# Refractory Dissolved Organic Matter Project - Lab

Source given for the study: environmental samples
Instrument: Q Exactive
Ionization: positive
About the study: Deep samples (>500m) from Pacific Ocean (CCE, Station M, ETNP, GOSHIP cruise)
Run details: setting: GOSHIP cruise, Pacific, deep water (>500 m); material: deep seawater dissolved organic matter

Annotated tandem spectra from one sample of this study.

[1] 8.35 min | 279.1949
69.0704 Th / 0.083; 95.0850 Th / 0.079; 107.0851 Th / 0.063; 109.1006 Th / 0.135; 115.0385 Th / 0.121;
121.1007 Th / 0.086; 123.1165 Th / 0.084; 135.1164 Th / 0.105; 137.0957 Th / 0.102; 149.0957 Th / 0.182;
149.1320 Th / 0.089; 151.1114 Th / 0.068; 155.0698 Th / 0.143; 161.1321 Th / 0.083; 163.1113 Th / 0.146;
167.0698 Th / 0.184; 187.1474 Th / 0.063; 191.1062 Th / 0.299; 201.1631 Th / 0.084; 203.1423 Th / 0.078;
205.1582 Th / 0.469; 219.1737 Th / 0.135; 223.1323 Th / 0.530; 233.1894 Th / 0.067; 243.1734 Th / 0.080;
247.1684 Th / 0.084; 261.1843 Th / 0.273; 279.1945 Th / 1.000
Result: The ion is C17H27O3+. Estimated probability 1.00.
Assigned peaks: 69.0704 C5H9+ | 95.0850 C7H11+ | 107.0851 C8H11+ | 109.1006 C8H13+ | 115.0385 C5H7O3+ | 121.1007 C9H13+ | 123.1165 C9H15+ | 135.1164 C10H15+ | 137.0957 C9H13O+ | 149.0957 C10H13O+ | 149.1320 C11H17+ | 151.1114 C10H15O+ | 155.0698 C8H11O3+ | 161.1321 C12H17+ | 163.1113 C11H15O+ | 167.0698 C9H11O3+ | 187.1474 C14H19+ | 191.1062 C12H15O2+ | 201.1631 C15H21+ | 203.1423 C14H19O+ | 205.1582 C14H21O+ | 219.1737 C15H23O+ | 223.1323 C13H19O3+ | 233.1894 C16H25O+ | 243.1734 C17H23O+ | 247.1684 C16H23O2+ | 261.1843 C17H25O2+ | 279.1945 precursor

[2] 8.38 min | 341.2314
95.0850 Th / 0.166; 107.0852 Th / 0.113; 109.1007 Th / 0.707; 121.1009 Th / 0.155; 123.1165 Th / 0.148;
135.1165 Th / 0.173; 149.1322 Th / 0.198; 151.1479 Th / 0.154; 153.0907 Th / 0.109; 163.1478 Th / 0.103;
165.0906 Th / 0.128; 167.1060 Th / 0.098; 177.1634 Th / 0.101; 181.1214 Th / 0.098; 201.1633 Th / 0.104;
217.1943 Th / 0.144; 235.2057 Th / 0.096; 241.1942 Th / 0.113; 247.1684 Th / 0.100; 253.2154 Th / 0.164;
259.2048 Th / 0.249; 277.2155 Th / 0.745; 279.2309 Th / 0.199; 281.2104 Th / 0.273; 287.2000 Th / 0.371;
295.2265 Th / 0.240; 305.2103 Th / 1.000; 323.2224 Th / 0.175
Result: The ion is C19H33O5+. Estimated probability 0.98.
Assigned peaks: 95.0850 C7H11+ | 107.0852 C8H11+ | 109.1007 C8H13+ | 121.1009 C9H13+ | 123.1165 C9H15+ | 135.1165 C10H15+ | 149.1322 C11H17+ | 151.1479 C11H19+ | 153.0907 C9H13O2+ | 163.1478 C12H19+ | 165.0906 C10H13O2+ | 167.1060 C10H15O2+ | 177.1634 C13H21+ | 181.1214 C11H17O2+ | 217.1943 C16H25+ | 241.1942 C18H25+ | 247.1684 C16H23O2+ | 253.2154 C16H29O2+ | 259.2048 C18H27O+ | 277.2155 C18H29O2+ | 279.2309 C18H31O2+ | 281.2104 C17H29O3+ | 287.2000 C19H27O2+ | 295.2265 C18H31O3+ | 305.2103 C19H29O3+

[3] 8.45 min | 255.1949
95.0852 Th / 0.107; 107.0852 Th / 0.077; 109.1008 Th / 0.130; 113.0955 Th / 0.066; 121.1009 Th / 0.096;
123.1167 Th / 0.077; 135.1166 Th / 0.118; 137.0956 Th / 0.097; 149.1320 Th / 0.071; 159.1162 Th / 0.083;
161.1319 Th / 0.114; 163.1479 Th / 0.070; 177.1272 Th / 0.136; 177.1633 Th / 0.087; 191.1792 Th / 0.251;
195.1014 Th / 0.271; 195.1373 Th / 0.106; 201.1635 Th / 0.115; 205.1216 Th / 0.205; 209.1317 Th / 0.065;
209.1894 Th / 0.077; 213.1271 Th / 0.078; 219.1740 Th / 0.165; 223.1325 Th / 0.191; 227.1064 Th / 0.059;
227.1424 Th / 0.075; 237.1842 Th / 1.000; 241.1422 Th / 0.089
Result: The ion is C15H27O3+. Estimated probability 1.00.
Assigned peaks: 95.0852 C7H11+ | 107.0852 C8H11+ | 109.1008 C8H13+ | 113.0955 C7H13O+ | 121.1009 C9H13+ | 123.1167 C9H15+ | 135.1166 C10H15+ | 137.0956 C9H13O+ | 149.1320 C11H17+ | 159.1162 C12H15+ | 161.1319 C12H17+ | 163.1479 C12H19+ | 177.1272 C12H17O+ | 177.1633 C13H21+ | 191.1792 C14H23+ | 195.1373 C12H19O2+ | 201.1635 C15H21+ | 209.1894 C14H25O+ | 219.1740 C15H23O+ | 237.1842 C15H25O2+

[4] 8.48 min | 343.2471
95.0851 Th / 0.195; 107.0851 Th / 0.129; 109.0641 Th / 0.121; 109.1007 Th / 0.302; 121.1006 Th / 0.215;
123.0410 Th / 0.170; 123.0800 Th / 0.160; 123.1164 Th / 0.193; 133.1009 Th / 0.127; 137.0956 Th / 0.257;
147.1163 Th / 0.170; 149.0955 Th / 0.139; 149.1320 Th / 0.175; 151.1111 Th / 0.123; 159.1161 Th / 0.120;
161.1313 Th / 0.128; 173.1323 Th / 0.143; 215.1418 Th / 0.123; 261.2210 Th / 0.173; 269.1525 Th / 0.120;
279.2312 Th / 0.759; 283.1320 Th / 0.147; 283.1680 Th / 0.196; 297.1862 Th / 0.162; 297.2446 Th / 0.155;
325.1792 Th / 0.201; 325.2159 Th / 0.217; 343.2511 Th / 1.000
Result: The ion is C19H35O5+. Estimated probability 0.98.
Assigned peaks: 95.0851 C7H11+ | 107.0851 C8H11+ | 109.0641 C7H9O+ | 109.1007 C8H13+ | 121.1006 C9H13+ | 123.0800 C8H11O+ | 123.1164 C9H15+ | 133.1009 C10H13+ | 137.0956 C9H13O+ | 147.1163 C11H15+ | 149.0955 C10H13O+ | 149.1320 C11H17+ | 151.1111 C10H15O+ | 159.1161 C12H15+ | 161.1313 C12H17+ | 173.1323 C13H17+ | 261.2210 C18H29O+ | 279.2312 C18H31O2+
Structure candidates for C19H34O5 [M+H]+, most likely first: 2,2,14,14-tetramethyl-8-oxopentadecanedioic acid, CC(C)(CCCCCC(=O)CCCCCC(C)(C)C(=O)O)C(=O)O 19% | 10-oxononadecanedioic acid, O=C(O)CCCCCCCCC(=O)CCCCCCCCC(=O)O (in silico) 5% | none of these 76%

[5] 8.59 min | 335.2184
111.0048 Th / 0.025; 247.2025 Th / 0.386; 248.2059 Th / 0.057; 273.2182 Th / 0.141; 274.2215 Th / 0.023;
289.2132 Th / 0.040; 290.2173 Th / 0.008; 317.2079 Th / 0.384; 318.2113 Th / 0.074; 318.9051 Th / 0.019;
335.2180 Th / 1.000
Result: C18H32NaO4+; most likely C18H32O4 as [M+Na]+. No structure assigned. Estimated probability 0.97.
Assigned peaks: 111.0048 C3H4NaO3+ | 247.2025 C15H28NaO+ | 273.2182 C17H30NaO+ | 289.2132 C17H30NaO2+ | 317.2079 C18H30NaO3+ | 335.2180 precursor

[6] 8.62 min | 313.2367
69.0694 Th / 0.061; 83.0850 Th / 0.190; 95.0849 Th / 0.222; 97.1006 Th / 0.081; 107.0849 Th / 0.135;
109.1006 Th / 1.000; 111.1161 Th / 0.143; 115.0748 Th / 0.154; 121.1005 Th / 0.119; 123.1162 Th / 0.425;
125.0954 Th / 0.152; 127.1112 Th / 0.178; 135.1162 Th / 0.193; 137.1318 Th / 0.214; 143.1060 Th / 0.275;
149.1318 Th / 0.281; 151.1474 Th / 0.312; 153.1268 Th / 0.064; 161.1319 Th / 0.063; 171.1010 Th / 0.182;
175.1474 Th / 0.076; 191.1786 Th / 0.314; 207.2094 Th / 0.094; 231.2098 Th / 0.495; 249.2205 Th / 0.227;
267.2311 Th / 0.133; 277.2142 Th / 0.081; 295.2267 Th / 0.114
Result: The ion is C18H33O4+. Estimated probability 1.00.
Assigned peaks: 69.0694 C5H9+ | 83.0850 C6H11+ | 95.0849 C7H11+ | 97.1006 C7H13+ | 107.0849 C8H11+ | 109.1006 C8H13+ | 111.1161 C8H15+ | 115.0748 C6H11O2+ | 121.1005 C9H13+ | 123.1162 C9H15+ | 125.0954 C8H13O+ | 127.1112 C8H15O+ | 135.1162 C10H15+ | 137.1318 C10H17+ | 143.1060 C8H15O2+ | 149.1318 C11H17+ | 151.1474 C11H19+ | 153.1268 C10H17O+ | 161.1319 C12H17+ | 171.1010 C9H15O3+ | 191.1786 C14H23+ | 207.2094 C15H27+ | 231.2098 C17H27+ | 249.2205 C17H29O+ | 267.2311 C17H31O2+ | 277.2142 C18H29O2+

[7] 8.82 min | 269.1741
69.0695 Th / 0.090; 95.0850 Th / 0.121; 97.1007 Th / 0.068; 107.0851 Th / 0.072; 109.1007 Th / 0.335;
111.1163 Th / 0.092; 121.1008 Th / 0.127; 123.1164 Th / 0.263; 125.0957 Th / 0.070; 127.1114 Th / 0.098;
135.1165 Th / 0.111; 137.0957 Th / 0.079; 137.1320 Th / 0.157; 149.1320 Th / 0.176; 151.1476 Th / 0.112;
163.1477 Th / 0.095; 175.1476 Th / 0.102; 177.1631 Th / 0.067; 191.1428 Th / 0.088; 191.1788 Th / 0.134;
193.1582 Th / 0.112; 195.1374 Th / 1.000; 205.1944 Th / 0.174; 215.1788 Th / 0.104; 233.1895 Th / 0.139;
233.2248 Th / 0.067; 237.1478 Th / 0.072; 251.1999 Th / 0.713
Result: The ion is C15H25O4+. Estimated probability 0.99.
Assigned peaks: 69.0695 C5H9+ | 95.0850 C7H11+ | 97.1007 C7H13+ | 107.0851 C8H11+ | 109.1007 C8H13+ | 111.1163 C8H15+ | 121.1008 C9H13+ | 123.1164 C9H15+ | 125.0957 C8H13O+ | 127.1114 C8H15O+ | 135.1165 C10H15+ | 137.0957 C9H13O+ | 137.1320 C10H17+ | 149.1320 C11H17+ | 151.1476 C11H19+ | 163.1477 C12H19+ | 175.1476 C13H19+ | 177.1631 C13H21+ | 191.1428 C13H19O+ | 191.1788 C14H23+ | 193.1582 C13H21O+ | 195.1374 C12H19O2+ | 237.1478 C14H21O3+

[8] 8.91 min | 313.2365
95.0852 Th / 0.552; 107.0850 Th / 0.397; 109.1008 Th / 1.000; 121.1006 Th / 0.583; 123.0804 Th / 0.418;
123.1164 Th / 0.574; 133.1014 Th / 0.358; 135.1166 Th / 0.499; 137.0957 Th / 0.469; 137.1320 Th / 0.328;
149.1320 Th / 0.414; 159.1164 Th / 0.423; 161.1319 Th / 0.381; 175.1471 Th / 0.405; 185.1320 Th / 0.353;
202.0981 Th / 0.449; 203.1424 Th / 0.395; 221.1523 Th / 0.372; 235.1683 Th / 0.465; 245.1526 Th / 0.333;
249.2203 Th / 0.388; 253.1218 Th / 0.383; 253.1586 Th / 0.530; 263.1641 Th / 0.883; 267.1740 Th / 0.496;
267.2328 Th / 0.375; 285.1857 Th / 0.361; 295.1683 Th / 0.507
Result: The ion is C18H33O4+. Estimated probability 0.98.
Assigned peaks: 95.0852 C7H11+ | 107.0850 C8H11+ | 109.1008 C8H13+ | 121.1006 C9H13+ | 123.0804 C8H11O+ | 123.1164 C9H15+ | 133.1014 C10H13+ | 135.1166 C10H15+ | 137.0957 C9H13O+ | 137.1320 C10H17+ | 149.1320 C11H17+ | 159.1164 C12H15+ | 161.1319 C12H17+ | 235.1683 C15H23O2+ | 249.2203 C17H29O+

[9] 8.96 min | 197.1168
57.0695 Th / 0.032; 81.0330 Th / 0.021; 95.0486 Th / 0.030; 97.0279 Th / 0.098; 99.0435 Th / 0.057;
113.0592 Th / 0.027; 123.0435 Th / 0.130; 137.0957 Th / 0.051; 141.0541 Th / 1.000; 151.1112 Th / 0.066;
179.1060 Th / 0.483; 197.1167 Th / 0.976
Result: The ion is C11H17O3+. Estimated probability 1.00.
Assigned peaks: 97.0279 C5H5O2+ | 99.0435 C5H7O2+ | 123.0435 C7H7O2+ | 137.0957 C9H13O+ | 141.0541 C7H9O3+ | 151.1112 C10H15O+ | 179.1060 C11H15O2+ | 197.1167 precursor

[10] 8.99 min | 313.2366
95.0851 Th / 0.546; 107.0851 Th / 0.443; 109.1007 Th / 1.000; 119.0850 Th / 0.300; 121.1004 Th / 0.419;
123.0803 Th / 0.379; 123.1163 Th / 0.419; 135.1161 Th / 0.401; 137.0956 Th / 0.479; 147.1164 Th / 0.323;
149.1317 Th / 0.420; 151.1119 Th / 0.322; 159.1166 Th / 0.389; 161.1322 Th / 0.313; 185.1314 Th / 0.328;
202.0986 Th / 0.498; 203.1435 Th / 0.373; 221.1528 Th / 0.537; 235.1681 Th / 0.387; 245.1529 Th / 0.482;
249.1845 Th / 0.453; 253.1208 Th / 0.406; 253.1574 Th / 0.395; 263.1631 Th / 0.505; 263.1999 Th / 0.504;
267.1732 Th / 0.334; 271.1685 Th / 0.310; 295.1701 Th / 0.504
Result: The ion is C18H33O4+. Estimated probability 0.97.
Assigned peaks: 95.0851 C7H11+ | 107.0851 C8H11+ | 109.1007 C8H13+ | 119.0850 C9H11+ | 121.1004 C9H13+ | 123.0803 C8H11O+ | 123.1163 C9H15+ | 135.1161 C10H15+ | 137.0956 C9H13O+ | 147.1164 C11H15+ | 149.1317 C11H17+ | 151.1119 C10H15O+ | 159.1166 C12H15+ | 161.1322 C12H17+ | 235.1681 C15H23O2+ | 249.1845 C16H25O2+ | 263.1999 C17H27O2+
Structure candidates for C18H32O4 [M+H]+, most likely first: CCC(=CCCC(C)=CC(=O)OC)CCC(O)C(C)(O)CC 18% | none of these 82%

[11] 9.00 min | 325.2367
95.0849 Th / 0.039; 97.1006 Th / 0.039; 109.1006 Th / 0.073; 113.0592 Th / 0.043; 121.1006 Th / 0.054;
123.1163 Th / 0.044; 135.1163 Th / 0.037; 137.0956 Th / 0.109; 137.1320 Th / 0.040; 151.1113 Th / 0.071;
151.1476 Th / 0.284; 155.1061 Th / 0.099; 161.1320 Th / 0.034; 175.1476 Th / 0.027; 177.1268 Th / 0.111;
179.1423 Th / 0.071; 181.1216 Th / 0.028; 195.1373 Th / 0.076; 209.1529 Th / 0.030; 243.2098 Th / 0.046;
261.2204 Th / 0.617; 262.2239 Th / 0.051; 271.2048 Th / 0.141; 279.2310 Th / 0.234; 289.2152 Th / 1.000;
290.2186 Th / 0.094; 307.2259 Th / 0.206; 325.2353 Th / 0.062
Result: The ion is C19H33O4+. Estimated probability 0.99.
Assigned peaks: 109.1006 C8H13+ | 113.0592 C6H9O2+ | 121.1006 C9H13+ | 123.1163 C9H15+ | 137.0956 C9H13O+ | 151.1113 C10H15O+ | 151.1476 C11H19+ | 155.1061 C9H15O2+ | 177.1268 C12H17O+ | 179.1423 C12H19O+ | 195.1373 C12H19O2+ | 243.2098 C18H27+ | 261.2204 C18H29O+ | 271.2048 C19H27O+ | 279.2310 C18H31O2+ | 289.2152 C19H29O2+ | 307.2259 C19H31O3+ | 325.2353 precursor

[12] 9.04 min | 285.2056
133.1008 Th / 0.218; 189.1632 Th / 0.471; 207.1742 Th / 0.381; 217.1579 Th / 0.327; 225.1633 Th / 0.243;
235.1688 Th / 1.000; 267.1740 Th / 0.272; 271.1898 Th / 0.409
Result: C16H29O4+; most likely C16H28O4 as [M+H]+. No structure assigned. Estimated probability 0.90.
Assigned peaks: 133.1008 C10H13+ | 189.1632 C14H21+ | 207.1742 C14H23O+ | 217.1579 C15H21O+ | 235.1688 C15H23O2+ | 271.1898 C15H27O4+

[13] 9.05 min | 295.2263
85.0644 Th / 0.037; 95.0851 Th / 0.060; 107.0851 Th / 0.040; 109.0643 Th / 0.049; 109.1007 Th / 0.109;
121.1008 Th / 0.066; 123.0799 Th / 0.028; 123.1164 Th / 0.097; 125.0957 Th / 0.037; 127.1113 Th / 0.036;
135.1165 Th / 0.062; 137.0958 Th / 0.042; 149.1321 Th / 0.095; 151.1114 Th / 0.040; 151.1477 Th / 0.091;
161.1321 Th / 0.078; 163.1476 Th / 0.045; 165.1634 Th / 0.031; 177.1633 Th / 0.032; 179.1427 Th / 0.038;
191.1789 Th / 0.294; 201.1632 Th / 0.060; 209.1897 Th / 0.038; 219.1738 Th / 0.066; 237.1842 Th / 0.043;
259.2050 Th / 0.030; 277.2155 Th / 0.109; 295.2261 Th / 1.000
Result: The ion is C18H31O3+. Estimated probability 1.00.
Assigned peaks: 85.0644 C5H9O+ | 95.0851 C7H11+ | 107.0851 C8H11+ | 109.0643 C7H9O+ | 109.1007 C8H13+ | 121.1008 C9H13+ | 123.0799 C8H11O+ | 123.1164 C9H15+ | 125.0957 C8H13O+ | 127.1113 C8H15O+ | 135.1165 C10H15+ | 137.0958 C9H13O+ | 149.1321 C11H17+ | 151.1114 C10H15O+ | 151.1477 C11H19+ | 161.1321 C12H17+ | 163.1476 C12H19+ | 165.1634 C12H21+ | 177.1633 C13H21+ | 179.1427 C12H19O+ | 191.1789 C14H23+ | 201.1632 C15H21+ | 209.1897 C14H25O+ | 219.1738 C15H23O+ | 237.1842 C15H25O2+ | 259.2050 C18H27O+ | 277.2155 C18H29O2+ | 295.2261 precursor

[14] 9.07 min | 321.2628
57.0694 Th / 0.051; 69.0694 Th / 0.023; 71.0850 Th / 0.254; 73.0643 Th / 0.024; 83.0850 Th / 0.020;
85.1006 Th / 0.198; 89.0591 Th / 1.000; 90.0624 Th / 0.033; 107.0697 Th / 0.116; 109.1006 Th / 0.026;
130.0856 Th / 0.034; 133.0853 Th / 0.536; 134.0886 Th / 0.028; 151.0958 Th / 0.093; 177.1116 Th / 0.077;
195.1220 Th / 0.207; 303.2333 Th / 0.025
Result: C17H37O5+; most likely C17H36O5 as [M+H]+. No structure assigned. Likely class: Organooxygen compounds. Estimated probability 0.97.
Assigned peaks: 57.0694 C4H9+ | 71.0850 C5H11+ | 85.1006 C6H13+ | 107.0697 C4H11O3+ | 151.0958 C6H15O4+ | 195.1220 C8H19O5+
Structure candidates for C17H36O5 [M+H]+, most likely first: 2-[2-[2-(2-nonoxyethoxy)ethoxy]ethoxy]ethanol, CCCCCCCCCOCCOCCOCCOCCO 49% | 2-[2-[2-[2-(7-methyloctoxy)ethoxy]ethoxy]ethoxy]ethanol, CC(C)CCCCCCOCCOCCOCCOCCO 4% | 2-[2-[2-[2-(2-methyloctoxy)ethoxy]ethoxy]ethoxy]ethanol, CCCCCCC(C)COCCOCCOCCOCCO 4% | 2-[2-[2-[2-(3-methyloctoxy)ethoxy]ethoxy]ethoxy]ethanol, CCCCCC(C)CCOCCOCCOCCOCCO 4% | 2-[2-[2-[2-(6-methyloctoxy)ethoxy]ethoxy]ethoxy]ethanol, CCC(C)CCCCCOCCOCCOCCOCCO 3% | none of these 36%

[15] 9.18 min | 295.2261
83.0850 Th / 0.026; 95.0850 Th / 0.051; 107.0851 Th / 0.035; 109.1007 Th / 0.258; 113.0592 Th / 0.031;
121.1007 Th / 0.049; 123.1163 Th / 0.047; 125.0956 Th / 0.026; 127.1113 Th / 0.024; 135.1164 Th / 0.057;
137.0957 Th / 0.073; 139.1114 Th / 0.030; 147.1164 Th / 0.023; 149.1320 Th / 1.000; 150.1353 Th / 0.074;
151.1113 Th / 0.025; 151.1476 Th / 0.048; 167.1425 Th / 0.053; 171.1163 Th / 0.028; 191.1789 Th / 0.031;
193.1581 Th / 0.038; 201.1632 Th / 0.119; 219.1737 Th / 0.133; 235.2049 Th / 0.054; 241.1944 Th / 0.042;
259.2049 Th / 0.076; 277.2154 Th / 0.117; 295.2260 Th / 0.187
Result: The ion is C18H31O3+. Estimated probability 1.00.
Assigned peaks: 95.0850 C7H11+ | 109.1007 C8H13+ | 121.1007 C9H13+ | 123.1163 C9H15+ | 135.1164 C10H15+ | 137.0957 C9H13O+ | 149.1320 C11H17+ | 151.1476 C11H19+ | 167.1425 C11H19O+ | 201.1632 C15H21+ | 219.1737 C15H23O+ | 235.2049 C16H27O+ | 241.1944 C18H25+ | 259.2049 C18H27O+ | 277.2154 C18H29O2+ | 295.2260 precursor

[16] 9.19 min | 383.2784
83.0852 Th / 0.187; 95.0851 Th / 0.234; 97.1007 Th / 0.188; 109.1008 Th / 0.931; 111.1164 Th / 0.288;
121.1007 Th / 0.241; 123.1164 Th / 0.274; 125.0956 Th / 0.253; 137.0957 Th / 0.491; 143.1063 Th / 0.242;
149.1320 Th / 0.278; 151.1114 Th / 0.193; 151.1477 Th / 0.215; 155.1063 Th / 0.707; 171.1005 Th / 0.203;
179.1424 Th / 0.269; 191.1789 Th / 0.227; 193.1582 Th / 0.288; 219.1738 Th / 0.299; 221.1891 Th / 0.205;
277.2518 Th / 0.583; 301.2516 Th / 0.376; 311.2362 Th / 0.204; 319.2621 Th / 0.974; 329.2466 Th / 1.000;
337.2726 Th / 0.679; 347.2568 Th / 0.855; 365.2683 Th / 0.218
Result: C22H39O5+; most likely C22H38O5 as [M+H]+. No structure assigned. Estimated probability 0.86.
Assigned peaks: 83.0852 C6H11+ | 95.0851 C7H11+ | 97.1007 C7H13+ | 109.1008 C8H13+ | 111.1164 C8H15+ | 121.1007 C9H13+ | 123.1164 C9H15+ | 125.0956 C8H13O+ | 137.0957 C9H13O+ | 143.1063 C8H15O2+ | 149.1320 C11H17+ | 151.1114 C10H15O+ | 151.1477 C11H19+ | 155.1063 C9H15O2+ | 171.1005 C9H15O3+ | 179.1424 C12H19O+ | 191.1789 C14H23+ | 193.1582 C13H21O+ | 219.1738 C15H23O+ | 221.1891 C15H25O+ | 277.2518 C19H33O+ | 301.2516 C21H33O+ | 311.2362 C22H31O+ | 319.2621 C21H35O2+ | 329.2466 C22H33O2+ | 337.2726 C21H37O3+ | 347.2568 C22H35O3+

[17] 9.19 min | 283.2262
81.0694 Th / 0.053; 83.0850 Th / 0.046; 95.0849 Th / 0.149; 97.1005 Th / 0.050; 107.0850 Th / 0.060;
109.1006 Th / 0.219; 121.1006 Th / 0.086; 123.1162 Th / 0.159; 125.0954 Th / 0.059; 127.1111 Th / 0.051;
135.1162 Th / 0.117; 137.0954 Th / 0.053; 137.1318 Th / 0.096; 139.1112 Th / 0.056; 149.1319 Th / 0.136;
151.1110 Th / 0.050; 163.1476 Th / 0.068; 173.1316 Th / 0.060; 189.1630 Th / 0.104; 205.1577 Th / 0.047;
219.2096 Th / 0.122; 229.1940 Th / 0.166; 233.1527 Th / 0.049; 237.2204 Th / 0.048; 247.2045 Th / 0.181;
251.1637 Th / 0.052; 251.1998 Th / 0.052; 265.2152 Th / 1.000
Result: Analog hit: FA 18:2;O | [M+H]+ | delta -14.0157 | -CH2. Likely C17H30O3, observed as [M+H]+. Reads as one CH2 fewer (demethylated form or lower homolog). Treat the relationship as a lead only.
Assigned peaks: 81.0694 C6H9+ | 83.0850 C6H11+ | 95.0849 C7H11+ | 97.1005 C7H13+ | 107.0850 C8H11+ | 109.1006 C8H13+ | 121.1006 C9H13+ | 123.1162 C9H15+ | 125.0954 C8H13O+ | 127.1111 C8H15O+ | 135.1162 C10H15+ | 137.0954 C9H13O+ | 137.1318 C10H17+ | 139.1112 C9H15O+ | 149.1319 C11H17+ | 151.1110 C10H15O+ | 163.1476 C12H19+ | 219.2096 C16H27+ | 229.1940 C17H25+ | 237.2204 C16H29O+ | 247.2045 C17H27O+ | 265.2152 C17H29O2+

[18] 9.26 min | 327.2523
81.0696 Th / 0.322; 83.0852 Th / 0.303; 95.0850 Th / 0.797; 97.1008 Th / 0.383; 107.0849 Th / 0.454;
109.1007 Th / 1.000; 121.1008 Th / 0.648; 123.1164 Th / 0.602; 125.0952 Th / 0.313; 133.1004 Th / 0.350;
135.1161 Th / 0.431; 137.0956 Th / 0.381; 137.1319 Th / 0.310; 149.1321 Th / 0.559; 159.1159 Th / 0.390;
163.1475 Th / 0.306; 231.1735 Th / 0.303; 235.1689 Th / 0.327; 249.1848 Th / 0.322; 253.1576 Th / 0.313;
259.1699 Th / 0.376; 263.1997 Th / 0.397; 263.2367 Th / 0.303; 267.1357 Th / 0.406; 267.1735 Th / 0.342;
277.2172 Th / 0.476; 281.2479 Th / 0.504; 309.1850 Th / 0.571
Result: C19H35O4+; most likely C19H34O4 as [M+H]+. No structure assigned. Estimated probability 0.92.
Assigned peaks: 81.0696 C6H9+ | 83.0852 C6H11+ | 95.0850 C7H11+ | 97.1008 C7H13+ | 107.0849 C8H11+ | 109.1007 C8H13+ | 121.1008 C9H13+ | 123.1164 C9H15+ | 125.0952 C8H13O+ | 133.1004 C10H13+ | 135.1161 C10H15+ | 137.0956 C9H13O+ | 137.1319 C10H17+ | 149.1321 C11H17+ | 159.1159 C12H15+ | 163.1475 C12H19+ | 231.1735 C16H23O+ | 249.1848 C16H25O2+ | 263.1997 C17H27O2+ | 263.2367 C18H31O+

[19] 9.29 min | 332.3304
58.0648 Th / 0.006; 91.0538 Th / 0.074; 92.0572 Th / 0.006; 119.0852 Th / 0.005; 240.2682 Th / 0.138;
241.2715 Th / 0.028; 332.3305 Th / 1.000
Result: Benzyl-dimethyl-tetradecylammonium, CCCCCCCCCCCCCC[N+](C)(C)Cc1ccccc1 or a close isomer (C23H42N, [M]+). Likely class: Benzene and substituted derivatives. Estimated probability 0.97.
Assigned peaks: 58.0648 C3H8N+ | 91.0538 C7H7+ | 240.2682 C16H34N+ | 332.3305 precursor
Structure candidates for C23H42N [M]+, most likely first: Benzyl-dimethyl-tetradecylammonium, CCCCCCCCCCCCCC[N+](C)(C)Cc1ccccc1 97% | none of these 3%

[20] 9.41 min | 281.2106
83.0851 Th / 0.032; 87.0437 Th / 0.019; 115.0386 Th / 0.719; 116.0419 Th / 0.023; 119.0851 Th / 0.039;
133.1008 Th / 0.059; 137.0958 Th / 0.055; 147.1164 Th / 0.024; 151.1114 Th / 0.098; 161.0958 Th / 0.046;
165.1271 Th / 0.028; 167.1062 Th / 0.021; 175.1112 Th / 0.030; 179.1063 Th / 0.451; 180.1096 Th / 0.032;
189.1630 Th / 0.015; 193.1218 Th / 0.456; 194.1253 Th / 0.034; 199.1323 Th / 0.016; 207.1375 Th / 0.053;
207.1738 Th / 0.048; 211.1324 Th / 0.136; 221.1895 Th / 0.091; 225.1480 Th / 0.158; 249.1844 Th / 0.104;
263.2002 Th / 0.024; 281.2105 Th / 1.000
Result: The ion is C17H29O3+. Estimated probability 0.96.
Assigned peaks: 83.0851 C6H11+ | 115.0386 C5H7O3+ | 119.0851 C9H11+ | 133.1008 C10H13+ | 137.0958 C9H13O+ | 151.1114 C10H15O+ | 179.1063 C11H15O2+ | 193.1218 C12H17O2+ | 207.1375 C13H19O2+ | 207.1738 C14H23O+ | 211.1324 C12H19O3+ | 221.1895 C15H25O+ | 225.1480 C13H21O3+ | 249.1844 C16H25O2+ | 281.2105 precursor

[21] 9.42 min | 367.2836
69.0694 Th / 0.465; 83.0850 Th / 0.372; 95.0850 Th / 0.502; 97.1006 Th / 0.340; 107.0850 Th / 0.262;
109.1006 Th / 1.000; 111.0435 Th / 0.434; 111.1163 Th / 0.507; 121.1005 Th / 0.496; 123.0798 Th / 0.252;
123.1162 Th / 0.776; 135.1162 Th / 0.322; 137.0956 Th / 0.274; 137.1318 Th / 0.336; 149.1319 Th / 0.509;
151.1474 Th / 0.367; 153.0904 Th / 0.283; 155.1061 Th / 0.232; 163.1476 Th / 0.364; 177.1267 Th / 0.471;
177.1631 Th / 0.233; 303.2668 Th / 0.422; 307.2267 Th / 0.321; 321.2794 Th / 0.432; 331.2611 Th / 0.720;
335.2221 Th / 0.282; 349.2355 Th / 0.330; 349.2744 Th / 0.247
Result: The ion is C22H39O4+. Estimated probability 0.98.
Assigned peaks: 69.0694 C5H9+ | 83.0850 C6H11+ | 95.0850 C7H11+ | 97.1006 C7H13+ | 107.0850 C8H11+ | 109.1006 C8H13+ | 111.0435 C6H7O2+ | 111.1163 C8H15+ | 121.1005 C9H13+ | 123.0798 C8H11O+ | 123.1162 C9H15+ | 135.1162 C10H15+ | 137.0956 C9H13O+ | 137.1318 C10H17+ | 149.1319 C11H17+ | 151.1474 C11H19+ | 153.0904 C9H13O2+ | 155.1061 C9H15O2+ | 163.1476 C12H19+ | 177.1267 C12H17O+ | 177.1631 C13H21+ | 303.2668 C21H35O+ | 331.2611 C22H35O2+

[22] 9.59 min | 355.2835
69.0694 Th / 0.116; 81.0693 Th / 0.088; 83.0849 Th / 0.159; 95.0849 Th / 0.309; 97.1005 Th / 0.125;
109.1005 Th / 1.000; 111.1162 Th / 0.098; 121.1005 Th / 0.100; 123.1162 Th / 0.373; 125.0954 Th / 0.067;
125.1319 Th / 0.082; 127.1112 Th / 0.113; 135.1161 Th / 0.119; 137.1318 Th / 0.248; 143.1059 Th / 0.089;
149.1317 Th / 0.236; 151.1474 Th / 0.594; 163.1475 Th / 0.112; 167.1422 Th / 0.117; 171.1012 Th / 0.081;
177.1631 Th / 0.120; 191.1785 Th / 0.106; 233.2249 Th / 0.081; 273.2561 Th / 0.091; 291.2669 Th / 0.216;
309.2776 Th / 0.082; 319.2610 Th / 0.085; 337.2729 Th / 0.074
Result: C21H39O4+; most likely C21H38O4 as [M+H]+. No structure assigned. Estimated probability 0.81.
Assigned peaks: 69.0694 C5H9+ | 81.0693 C6H9+ | 83.0849 C6H11+ | 95.0849 C7H11+ | 97.1005 C7H13+ | 109.1005 C8H13+ | 111.1162 C8H15+ | 121.1005 C9H13+ | 123.1162 C9H15+ | 125.0954 C8H13O+ | 125.1319 C9H17+ | 127.1112 C8H15O+ | 135.1161 C10H15+ | 137.1318 C10H17+ | 143.1059 C8H15O2+ | 149.1317 C11H17+ | 151.1474 C11H19+ | 163.1475 C12H19+ | 167.1422 C11H19O+ | 171.1012 C9H15O3+ | 177.1631 C13H21+ | 191.1785 C14H23+ | 233.2249 C17H29+ | 273.2561 C20H33+ | 291.2669 C20H35O+ | 309.2776 C20H37O2+ | 319.2610 C21H35O2+ | 337.2729 C21H37O3+
